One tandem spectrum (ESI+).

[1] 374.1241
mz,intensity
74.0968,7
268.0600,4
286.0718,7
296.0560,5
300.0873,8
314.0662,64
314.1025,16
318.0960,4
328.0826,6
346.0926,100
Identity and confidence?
Tentative composition C19H20NO7+. Estimated probability 0.82. Eluted at 456 s.
Peaks:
- 346.0926 C17H16NO7+ loss of C2H4
- 328.0826 C17H14NO6+ loss of C2H6O
- 314.1025 C17H16NO5+ loss of C2H4O2
- 314.0662 C16H12NO6+ loss of C3H8O
- 300.0873 C16H14NO5+ loss of C3H6O2
- 296.0560 C16H10NO5+ loss of C3H10O2
- 286.0718 C15H12NO5+ loss of C4H8O2
- 268.0600 C15H10NO4+
- 74.0968 C4H12N+

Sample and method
Acquired on: Q Exactive
Run type: pooled QC
Method: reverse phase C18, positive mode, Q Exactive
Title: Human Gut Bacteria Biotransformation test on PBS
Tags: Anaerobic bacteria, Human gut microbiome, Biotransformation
